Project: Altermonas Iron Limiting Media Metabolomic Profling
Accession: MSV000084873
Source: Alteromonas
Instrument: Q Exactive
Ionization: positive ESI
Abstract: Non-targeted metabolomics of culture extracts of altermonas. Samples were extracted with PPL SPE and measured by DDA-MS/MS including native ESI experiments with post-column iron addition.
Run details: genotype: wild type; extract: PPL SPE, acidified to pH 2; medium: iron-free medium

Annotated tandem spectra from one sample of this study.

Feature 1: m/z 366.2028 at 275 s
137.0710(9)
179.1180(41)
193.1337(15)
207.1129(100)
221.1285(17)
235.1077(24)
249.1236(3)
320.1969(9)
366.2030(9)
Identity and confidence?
Best ion formula, uncertain: C18H28N3O5+. Confidence 0.51.
Peak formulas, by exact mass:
366.2030 C18H28N3O5+ (precursor)
320.1969 C17H26N3O3+ (CH2O2 lost)
235.1077 C12H15N2O3+ (C6H13NO2 lost)
221.1285 C12H17N2O2+ (C6H11NO3 lost)
207.1129 C11H15N2O2+ (C7H13NO3 lost)
193.1337 C11H17N2O+ (C7H11NO4 lost)
179.1180 C10H15N2O+ (C8H13NO4 lost)
137.0710 C7H9N2O+

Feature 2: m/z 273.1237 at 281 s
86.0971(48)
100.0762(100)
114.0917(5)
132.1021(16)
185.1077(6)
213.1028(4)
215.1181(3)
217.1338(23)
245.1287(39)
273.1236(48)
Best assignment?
Ion formula C15H17N2O3+; adduct and structure open. Confidence 0.99.
Peak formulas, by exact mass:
273.1236 C15H17N2O3+ (precursor)
245.1287 C14H17N2O2+ (CO lost)
217.1338 C13H17N2O+ (C2O2 lost)
185.1077 C12H13N2+ (C3H4O3 lost)
114.0917 C6H12NO+ (C9H5NO2 lost)
100.0762 C5H10NO+ (C10H7NO2 lost)
86.0971 C5H12N+ (C10H5NO3 lost)

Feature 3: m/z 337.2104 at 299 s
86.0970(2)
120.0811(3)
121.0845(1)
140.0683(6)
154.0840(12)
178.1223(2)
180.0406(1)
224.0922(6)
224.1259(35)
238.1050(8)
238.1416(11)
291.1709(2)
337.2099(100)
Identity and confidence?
C16H30N2NaO4+; most likely C16H30N2O4 as [M+Na]+. No structure assigned. Confidence 1.00.
Peak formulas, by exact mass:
337.2099 C16H30N2NaO4+ (precursor)
238.1416 C11H21NNaO3+ (C5H9NO lost)
238.1050 C10H17NNaO4+ (C6H13N lost)
224.1259 C10H19NNaO3+ (C6H11NO lost)
178.1223 C11H16NO+ (C5H14NNaO3 lost)
154.0840 C6H13NNaO2+ (C10H17NO2 lost)
140.0683 C5H11NNaO2+ (C11H19NO2 lost)
120.0811 C8H10N+
86.0970 C5H12N+

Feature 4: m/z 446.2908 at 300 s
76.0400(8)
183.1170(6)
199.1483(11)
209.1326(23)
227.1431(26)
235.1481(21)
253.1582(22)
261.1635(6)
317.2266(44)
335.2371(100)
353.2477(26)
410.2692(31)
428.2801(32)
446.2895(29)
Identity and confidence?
Ion formula C26H40NO5+; adduct and structure open. Confidence 0.99.
Peak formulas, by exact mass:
446.2895 C26H40NO5+ (precursor)
428.2801 C26H38NO4+ (H2O lost)
410.2692 C26H36NO3+ (2 H2O lost)
353.2477 C24H33O2+ (C2H7NO3 lost)
335.2371 C24H31O+ (C2H9NO4 lost)
317.2266 C24H29+ (C2H11NO5 lost)
253.1582 C18H21O+ (C8H19NO4 lost)
235.1481 C18H19+
227.1431 C16H19O+
209.1326 C16H17+
199.1483 C15H19+
183.1170 C14H15+
76.0400 C2H6NO2+

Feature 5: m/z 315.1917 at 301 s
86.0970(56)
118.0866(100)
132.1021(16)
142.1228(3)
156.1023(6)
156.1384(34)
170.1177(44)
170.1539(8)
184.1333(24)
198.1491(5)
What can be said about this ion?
C15H27N2O5+; most likely C15H26N2O5 as [M+H]+. No structure assigned. Confidence 0.98.
Peak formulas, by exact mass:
198.1491 C11H20NO2+ (C4H7NO3 lost)
184.1333 C10H18NO2+ (C5H9NO3 lost)
170.1539 C10H20NO+ (C5H7NO4 lost)
170.1177 C9H16NO2+ (C6H11NO3 lost)
156.1384 C9H18NO+ (C6H9NO4 lost)
156.1023 C8H14NO2+ (C7H13NO3 lost)
132.1021 C6H14NO2+ (C9H13NO3 lost)
118.0866 C5H12NO2+ (C10H15NO3 lost)
86.0970 C5H12N+

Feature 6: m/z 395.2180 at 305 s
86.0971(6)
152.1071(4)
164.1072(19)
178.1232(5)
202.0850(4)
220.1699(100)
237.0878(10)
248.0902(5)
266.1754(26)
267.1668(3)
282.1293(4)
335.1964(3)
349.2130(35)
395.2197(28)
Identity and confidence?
C20H31N2O6+; most likely C20H30N2O6 as [M+H]+. No structure assigned. Class: Carboxylic acids and derivatives. Confidence 0.94.
Peak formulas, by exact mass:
395.2197 C20H31N2O6+ (precursor)
349.2130 C19H29N2O4+ (CH2O2 lost)
266.1754 C15H24NO3+ (C5H7NO3 lost)
237.0878 C11H13N2O4+ (C9H18O2 lost)
220.1699 C14H22NO+ (C6H9NO5 lost)
178.1232 C11H16NO+
164.1072 C10H14NO+
86.0971 C5H12N+

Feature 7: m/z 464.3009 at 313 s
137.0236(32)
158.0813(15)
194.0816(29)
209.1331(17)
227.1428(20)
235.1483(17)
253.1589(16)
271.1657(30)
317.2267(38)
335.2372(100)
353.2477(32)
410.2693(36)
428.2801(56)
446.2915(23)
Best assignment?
C26H42NO6+; most likely C26H41NO6 as [M+H]+. No structure assigned. Confidence 0.95.
Peak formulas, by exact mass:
446.2915 C26H40NO5+ (H2O lost)
428.2801 C26H38NO4+ (2 H2O lost)
410.2693 C26H36NO3+ (3 H2O lost)
353.2477 C24H33O2+ (C2H9NO4 lost)
335.2372 C24H31O+ (C2H11NO5 lost)
317.2267 C24H29+ (C2H13NO6 lost)
253.1589 C18H21O+
235.1483 C18H19+
227.1428 C16H19O+
209.1331 C16H17+
194.0816 C10H12NO3+
158.0813 C7H12NO3+
137.0236 C7H5O3+
Chance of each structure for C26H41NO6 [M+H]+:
7-oxo-glycodeoxycholate, CC(CCC(=O)NCC(=O)O)C1CCC2C3C(=O)CC4CC(O)CCC4(C)C3CC(O)C12C, p=50%
none of these, p=50%

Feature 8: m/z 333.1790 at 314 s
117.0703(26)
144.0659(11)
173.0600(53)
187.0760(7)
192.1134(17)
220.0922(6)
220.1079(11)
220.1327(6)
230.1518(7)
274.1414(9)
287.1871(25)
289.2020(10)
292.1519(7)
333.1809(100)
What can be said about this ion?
Ion formula C16H26N2NaO4+; adduct and structure open. This ion alone may not settle the call. Confidence 0.96.
Peak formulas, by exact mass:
333.1809 C16H26N2NaO4+ (precursor)
292.1519 C14H23NNaO4+ (C2H3N lost)
274.1414 C14H21NNaO3+ (C2H5NO lost)
230.1518 C13H21NNaO+ (C3H5NO3 lost)
220.1327 C13H18NO2+ (C3H8NNaO2 lost)
173.0600 C11H9O2+ (C5H17N2NaO2 lost)
144.0659 C6H10NO3+ (C10H16NNaO lost)
117.0703 C9H9+

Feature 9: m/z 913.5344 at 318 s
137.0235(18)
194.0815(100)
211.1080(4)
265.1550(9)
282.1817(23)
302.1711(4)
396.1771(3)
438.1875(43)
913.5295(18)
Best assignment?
Not annotated.

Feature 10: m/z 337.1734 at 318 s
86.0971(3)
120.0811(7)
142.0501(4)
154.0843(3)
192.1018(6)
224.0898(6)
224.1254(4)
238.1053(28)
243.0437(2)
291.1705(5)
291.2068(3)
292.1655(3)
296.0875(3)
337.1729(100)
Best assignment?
C15H26N2NaO5+; most likely C15H26N2O5 as [M+Na]+. No structure assigned. Class: Carboxylic acids and derivatives. Confidence 0.99.
Peak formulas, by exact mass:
337.1729 C15H26N2NaO5+ (precursor)
238.1053 C10H17NNaO4+ (C5H9NO lost)
224.1254 C10H19NNaO3+ (C5H7NO2 lost)
224.0898 C9H15NNaO4+ (C6H11NO lost)
192.1018 C11H14NO2+ (C4H12NNaO3 lost)
154.0843 C6H13NNaO2+ (C9H13NO3 lost)
142.0501 C6H8NO3+ (C9H18NNaO2 lost)
120.0811 C8H10N+
86.0971 C5H12N+

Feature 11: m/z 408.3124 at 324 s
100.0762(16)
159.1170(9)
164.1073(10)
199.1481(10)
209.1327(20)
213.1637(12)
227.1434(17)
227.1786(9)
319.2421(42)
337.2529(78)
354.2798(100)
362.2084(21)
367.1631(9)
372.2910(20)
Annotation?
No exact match. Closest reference: a known compound, CC(CCC(=O)OCCN)C1CCC2C3C(O)CC4CC(O)CCC4(C)C3CC(O)C12C ([M+H]+ 452.3370), shifted by -44.0262 (-C2H4O). So [M+H]+ of C24H41NO4. The scaffold is a hypothesis.
Peak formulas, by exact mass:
372.2910 C24H38NO2+ (2 H2O lost)
354.2798 C24H36NO+ (3 H2O lost)
337.2529 C24H33O+ (H9NO3 lost)
319.2421 C24H31+ (H11NO4 lost)
213.1637 C16H21+ (C8H21NO4 lost)
209.1327 C16H17+ (C8H25NO4 lost)
199.1481 C15H19+
159.1170 C12H15+
100.0762 C5H10NO+

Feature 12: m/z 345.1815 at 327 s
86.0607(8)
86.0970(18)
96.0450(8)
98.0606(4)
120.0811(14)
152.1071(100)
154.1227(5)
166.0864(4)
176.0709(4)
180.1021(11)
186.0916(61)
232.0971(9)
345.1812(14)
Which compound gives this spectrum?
C19H25N2O4+; most likely C19H24N2O4 as [M+H]+. No structure assigned. Class: Carboxylic acids and derivatives. Confidence 0.84.
Peak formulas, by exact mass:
345.1812 C19H25N2O4+ (precursor)
232.0971 C13H14NO3+ (C6H11NO lost)
186.0916 C12H12NO+ (C7H13NO3 lost)
180.1021 C10H14NO2+ (C9H11NO2 lost)
176.0709 C10H10NO2+ (C9H15NO2 lost)
166.0864 C9H12NO2+ (C10H13NO2 lost)
154.1227 C9H16NO+ (C10H9NO3 lost)
152.1071 C9H14NO+ (C10H11NO3 lost)
120.0811 C8H10N+
96.0450 C5H6NO+
86.0970 C5H12N+
86.0607 C4H8NO+

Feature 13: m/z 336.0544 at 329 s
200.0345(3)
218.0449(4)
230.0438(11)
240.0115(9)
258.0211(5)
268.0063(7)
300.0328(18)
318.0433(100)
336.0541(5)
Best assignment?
C15H14NO6S+; most likely C15H13NO6S as [M+H]+. No structure assigned. Confidence 0.94.
Peak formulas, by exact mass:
336.0541 C15H14NO6S+ (precursor)
318.0433 C15H12NO5S+ (H2O lost)
300.0328 C15H10NO4S+ (2 H2O lost)
258.0211 C13H8NO3S+ (C2H6O3 lost)

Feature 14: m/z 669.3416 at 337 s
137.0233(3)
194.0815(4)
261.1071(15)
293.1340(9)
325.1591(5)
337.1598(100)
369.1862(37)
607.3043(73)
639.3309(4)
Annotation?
No confident match or formula.

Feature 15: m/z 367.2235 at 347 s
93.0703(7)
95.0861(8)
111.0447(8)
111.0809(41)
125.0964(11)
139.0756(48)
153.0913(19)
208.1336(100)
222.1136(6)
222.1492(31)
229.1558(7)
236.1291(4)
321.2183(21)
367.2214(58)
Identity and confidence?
C19H31N2O5+; most likely C19H30N2O5 as [M+H]+. No structure assigned. Class: Carboxylic acids and derivatives. Confidence 0.86.
Peak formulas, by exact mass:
367.2214 C19H31N2O5+ (precursor)
321.2183 C18H29N2O3+ (CH2O2 lost)
229.1558 C11H21N2O3+ (C8H10O2 lost)
222.1492 C13H20NO2+ (C6H11NO3 lost)
222.1136 C12H16NO3+ (C7H15NO2 lost)
208.1336 C12H18NO2+ (C7H13NO3 lost)
153.0913 C9H13O2+
139.0756 C8H11O2+
125.0964 C8H13O+
111.0809 C7H11O+
111.0447 C6H7O2+
95.0861 C7H11+
93.0703 C7H9+

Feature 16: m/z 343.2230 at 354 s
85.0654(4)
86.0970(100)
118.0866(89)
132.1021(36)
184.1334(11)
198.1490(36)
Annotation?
C17H31N2O5+; most likely C17H30N2O5 as [M+H]+. No structure assigned. Confidence 1.00.
Peak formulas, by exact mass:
198.1490 C11H20NO2+ (C6H11NO3 lost)
184.1334 C10H18NO2+ (C7H13NO3 lost)
132.1021 C6H14NO2+
118.0866 C5H12NO2+
86.0970 C5H12N+
85.0654 C5H9O+
Chance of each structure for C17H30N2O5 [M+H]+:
CC(C)CC(=O)C(=O)NC(CC(C)C)C(=O)NC(C(=O)O)C(C)C (in silico), p=7%
CCC(C)C(=O)C(=O)NC(CC(C)C)C(=O)NC(C(=O)O)C(C)C (in silico), p=3%
none of these, p=90%

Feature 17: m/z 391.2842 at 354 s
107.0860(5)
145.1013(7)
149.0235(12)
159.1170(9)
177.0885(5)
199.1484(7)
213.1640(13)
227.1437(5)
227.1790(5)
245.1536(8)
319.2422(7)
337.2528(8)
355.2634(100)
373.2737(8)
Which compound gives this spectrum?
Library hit: cholic acid; C24H40O5; [M+H-H2O]+; CC(CCC(=O)O)C1CCC2C3C(O)CC4CC(O)CCC4(C)C3CC(O)C12C. Ambiguous: CC(CCC(=O)O)C1CCC2(O)C3C(O)CC4CC(O)CCC4(C)C3CCC12C fits too.
Peak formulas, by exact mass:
373.2737 C24H37O3+ (H2O lost)
355.2634 C24H35O2+ (2 H2O lost)
337.2528 C24H33O+ (3 H2O lost)
319.2422 C24H31+ (H8O4 lost)
245.1536 C16H21O2+ (C8H18O2 lost)
227.1790 C17H23+ (C7H16O4 lost)
213.1640 C16H21+ (C8H18O4 lost)
199.1484 C15H19+ (C9H20O4 lost)
159.1170 C12H15+
149.0235 C8H5O3+
145.1013 C11H13+
107.0860 C8H11+

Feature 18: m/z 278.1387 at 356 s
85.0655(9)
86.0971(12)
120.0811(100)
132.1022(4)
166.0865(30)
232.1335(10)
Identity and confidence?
C15H20NO4+; most likely C15H19NO4 as [M+H]+. No structure assigned. Confidence 0.97.
Peak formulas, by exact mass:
232.1335 C14H18NO2+ (CH2O2 lost)
166.0865 C9H12NO2+ (C6H8O2 lost)
132.1022 C6H14NO2+ (C9H6O2 lost)
120.0811 C8H10N+ (C7H10O4 lost)
86.0971 C5H12N+ (C10H8O4 lost)
85.0655 C5H9O+ (C10H11NO3 lost)
Chance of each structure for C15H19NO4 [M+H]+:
CC(C)CC(=O)C(=O)NC(Cc1ccccc1)C(=O)O (in silico), p=15%
CCC(C)C(=O)C(=O)NC(Cc1ccccc1)C(=O)O (in silico), p=3%
none of these, p=82%

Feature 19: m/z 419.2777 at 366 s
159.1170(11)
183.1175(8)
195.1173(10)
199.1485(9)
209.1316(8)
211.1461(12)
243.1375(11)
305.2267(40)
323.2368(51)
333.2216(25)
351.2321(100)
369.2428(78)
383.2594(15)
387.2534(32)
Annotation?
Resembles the [M+H]+ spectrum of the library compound (CC(CCC(=O)OCC=CCO)C1CCC2C3C(=O)CC4CC(O)CCC4(C)C3CC(=O)C12C, m/z 475.3054); the precursor differs by -C3H4O. So [M+H]+ of C25H38O5.
Peak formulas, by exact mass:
387.2534 C24H35O4+ (CH4O lost)
369.2428 C24H33O3+ (CH6O2 lost)
351.2321 C24H31O2+ (CH8O3 lost)
333.2216 C24H29O+ (CH10O4 lost)
323.2368 C23H31O+ (C2H8O4 lost)
305.2267 C23H29+ (C2H10O5 lost)
243.1375 C16H19O2+ (C9H20O3 lost)
199.1485 C15H19+
195.1173 C15H15+
183.1175 C14H15+
159.1170 C12H15+

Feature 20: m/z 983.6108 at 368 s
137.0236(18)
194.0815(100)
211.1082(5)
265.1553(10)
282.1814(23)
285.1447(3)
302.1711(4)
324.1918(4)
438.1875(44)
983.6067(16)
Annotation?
Unassigned.

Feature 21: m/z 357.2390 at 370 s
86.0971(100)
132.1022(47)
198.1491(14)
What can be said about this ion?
C18H33N2O5+; most likely C18H32N2O5 as [M+H]+. No structure assigned. Confidence 0.99.
Peak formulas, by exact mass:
198.1491 C11H20NO2+ (C7H13NO3 lost)
132.1022 C6H14NO2+
86.0971 C5H12N+

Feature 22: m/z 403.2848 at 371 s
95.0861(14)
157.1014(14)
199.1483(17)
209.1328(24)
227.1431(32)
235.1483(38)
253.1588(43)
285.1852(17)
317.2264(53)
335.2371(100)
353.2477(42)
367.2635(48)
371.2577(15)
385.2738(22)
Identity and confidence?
Ion formula C25H39O4+; adduct and structure open. Class: Steroids and steroid derivatives. Confidence 0.99.
Peak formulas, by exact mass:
385.2738 C25H37O3+ (H2O lost)
371.2577 C24H35O3+ (CH4O lost)
367.2635 C25H35O2+ (2 H2O lost)
353.2477 C24H33O2+ (CH6O2 lost)
335.2371 C24H31O+ (CH8O3 lost)
317.2264 C24H29+ (CH10O4 lost)
285.1852 C19H25O2+ (C6H14O2 lost)
227.1431 C16H19O+ (C9H20O3 lost)
209.1328 C16H17+ (C9H22O4 lost)
199.1483 C15H19+
157.1014 C12H13+
95.0861 C7H11+

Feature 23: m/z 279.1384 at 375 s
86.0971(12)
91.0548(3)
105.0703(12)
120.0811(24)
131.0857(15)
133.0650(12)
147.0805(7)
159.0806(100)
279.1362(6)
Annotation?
Precursor ion composition C19H19O2+; no structure assigned.
Peak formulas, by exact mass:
279.1362 C19H19O2+ (precursor)
159.0806 C11H11O+ (C8H8O lost)
147.0805 C10H11O+ (C9H8O lost)
133.0650 C9H9O+ (C10H10O lost)
131.0857 C10H11+ (C9H8O2 lost)
105.0703 C8H9+ (C11H10O2 lost)

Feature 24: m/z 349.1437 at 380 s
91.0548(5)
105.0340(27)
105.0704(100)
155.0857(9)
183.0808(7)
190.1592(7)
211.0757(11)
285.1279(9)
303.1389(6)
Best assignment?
Ion formula C22H21O4+; adduct and structure open. Confidence 0.99.
Peak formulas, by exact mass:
303.1389 C21H19O2+ (CH2O2 lost)
285.1279 C21H17O+ (CH2O2 + H2O lost)
211.0757 C14H11O2+ (C8H10O2 lost)
183.0808 C13H11O+ (C9H10O3 lost)
155.0857 C12H11+ (C10H10O4 lost)
105.0704 C8H9+
105.0340 C7H5O+
91.0548 C7H7+

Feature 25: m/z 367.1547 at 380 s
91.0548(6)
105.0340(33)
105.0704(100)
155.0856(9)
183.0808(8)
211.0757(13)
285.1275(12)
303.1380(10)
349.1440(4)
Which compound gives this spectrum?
Best ion formula, uncertain: C22H23O5+. Confidence 0.56.
Peak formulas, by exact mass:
303.1380 C21H19O2+ (CH2O2 + H2O lost)
285.1275 C21H17O+ (CH6O4 lost)
211.0757 C14H11O2+ (C8H12O3 lost)
183.0808 C13H11O+ (C9H12O4 lost)
155.0856 C12H11+
105.0704 C8H9+
105.0340 C7H5O+
91.0548 C7H7+

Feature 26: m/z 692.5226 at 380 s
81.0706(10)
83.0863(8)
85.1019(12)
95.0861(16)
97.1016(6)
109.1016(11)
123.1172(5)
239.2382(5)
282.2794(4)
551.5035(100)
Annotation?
Fragments are those of a phosphatidylethanolamine. Mass fits PE 32:0, C37H74NO8P, as [M+H]+. Sum composition; the individual chains are not resolved.
Peak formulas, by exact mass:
551.5035 C35H67O4+ (C2H8NO4P lost)
282.2794 C18H36NO+
239.2382 C16H31O+
123.1172 C9H15+
109.1016 C8H13+
97.1016 C7H13+
95.0861 C7H11+
85.1019 C6H13+
83.0863 C6H11+
81.0706 C6H9+

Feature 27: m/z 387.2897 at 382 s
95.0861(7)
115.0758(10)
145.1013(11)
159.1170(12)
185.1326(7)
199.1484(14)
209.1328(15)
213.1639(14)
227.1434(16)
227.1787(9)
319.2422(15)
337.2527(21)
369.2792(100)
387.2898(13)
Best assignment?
Ion formula C25H39O3+; adduct and structure open. Confidence 1.00.
Peak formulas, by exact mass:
387.2898 C25H39O3+ (precursor)
369.2792 C25H37O2+ (H2O lost)
337.2527 C24H33O+ (CH6O2 lost)
319.2422 C24H31+ (CH8O3 lost)
227.1787 C17H23+ (C8H16O3 lost)
227.1434 C16H19O+ (C9H20O2 lost)
213.1639 C16H21+ (C9H18O3 lost)
209.1328 C16H17+ (C9H22O3 lost)
199.1484 C15H19+ (C10H20O3 lost)
185.1326 C14H17+
159.1170 C12H15+
145.1013 C11H13+
115.0758 C6H11O2+
95.0861 C7H11+

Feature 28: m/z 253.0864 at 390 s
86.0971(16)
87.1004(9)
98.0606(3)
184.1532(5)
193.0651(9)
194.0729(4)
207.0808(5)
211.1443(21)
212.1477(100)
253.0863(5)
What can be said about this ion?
No annotation.

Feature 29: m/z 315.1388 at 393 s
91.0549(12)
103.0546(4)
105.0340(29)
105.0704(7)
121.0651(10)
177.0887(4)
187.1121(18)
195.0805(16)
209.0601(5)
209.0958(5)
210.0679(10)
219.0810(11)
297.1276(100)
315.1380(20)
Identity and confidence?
C22H19O2+; most likely C22H18O2 as [M+H]+. No structure assigned. Confidence 0.76.
Peak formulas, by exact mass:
315.1380 C22H19O2+ (precursor)
297.1276 C22H17O+ (H2O lost)
219.0810 C16H11O+ (C6H8O lost)
209.0958 C15H13O+ (C7H6O lost)
209.0601 C14H9O2+ (C8H10 lost)
195.0805 C14H11O+ (C8H8O lost)
121.0651 C8H9O+ (C14H10O lost)
105.0704 C8H9+
105.0340 C7H5O+
91.0549 C7H7+

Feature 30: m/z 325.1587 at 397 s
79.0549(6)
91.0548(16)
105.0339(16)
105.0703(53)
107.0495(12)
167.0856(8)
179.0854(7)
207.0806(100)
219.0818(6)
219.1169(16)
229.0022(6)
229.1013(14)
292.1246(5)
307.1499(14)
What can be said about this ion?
Ion formula C24H21O+; adduct and structure open. Confidence 0.96.
Peak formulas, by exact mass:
307.1499 C24H19+ (H2O lost)
229.1013 C18H13+ (C6H8O lost)
219.1169 C17H15+ (C7H6O lost)
219.0818 C16H11O+ (C8H10 lost)
207.0806 C15H11O+ (C9H10 lost)
179.0854 C14H11+ (C10H10O lost)
167.0856 C13H11+ (C11H10O lost)
107.0495 C7H7O+
105.0703 C8H9+
105.0339 C7H5O+
91.0548 C7H7+
79.0549 C6H7+

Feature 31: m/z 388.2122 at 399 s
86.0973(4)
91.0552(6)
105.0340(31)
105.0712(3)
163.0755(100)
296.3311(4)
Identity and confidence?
Ion formula C22H30NO5+; adduct and structure open. Confidence 0.96.
Peak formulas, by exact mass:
163.0755 C10H11O2+
105.0340 C7H5O+
91.0552 C7H7+

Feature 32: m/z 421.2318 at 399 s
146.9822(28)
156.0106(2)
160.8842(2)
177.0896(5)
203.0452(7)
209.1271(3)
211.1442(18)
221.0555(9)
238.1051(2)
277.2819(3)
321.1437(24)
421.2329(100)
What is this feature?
C18H39O7P, seen as [M+Na]+; assigned to Tri(butoxyethyl)phosphate, CCCCOCCOP(=O)(OCCOCCCC)OCCOCCCC. Confidence 0.97.
Peak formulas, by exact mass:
421.2329 C18H39NaO7P+ (precursor)
321.1437 C12H27NaO6P+ (C6H12O lost)
221.0555 C6H15NaO5P+
203.0452 C6H13NaO4P+
146.9822 C2H5NaO4P+
Chance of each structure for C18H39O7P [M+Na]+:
Tri(butoxyethyl)phosphate, CCCCOCCOP(=O)(OCCOCCCC)OCCOCCCC, p=97%
none of these, p=3%

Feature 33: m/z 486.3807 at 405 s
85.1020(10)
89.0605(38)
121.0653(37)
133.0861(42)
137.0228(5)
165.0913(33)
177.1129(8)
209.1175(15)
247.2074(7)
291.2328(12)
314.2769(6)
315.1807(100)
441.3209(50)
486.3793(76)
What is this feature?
C27H52NO6+; most likely C27H48O6 as [M+NH4]+. No structure assigned. Confidence 0.91.
Peak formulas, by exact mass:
486.3793 C27H52NO6+ (precursor)
441.3209 C25H45O6+ (C2H7N lost)
315.1807 C16H27O6+ (C11H25N lost)
209.1175 C12H17O3+
165.0913 C10H13O2+
137.0228 C7H5O3+
121.0653 C8H9O+
85.1020 C6H13+
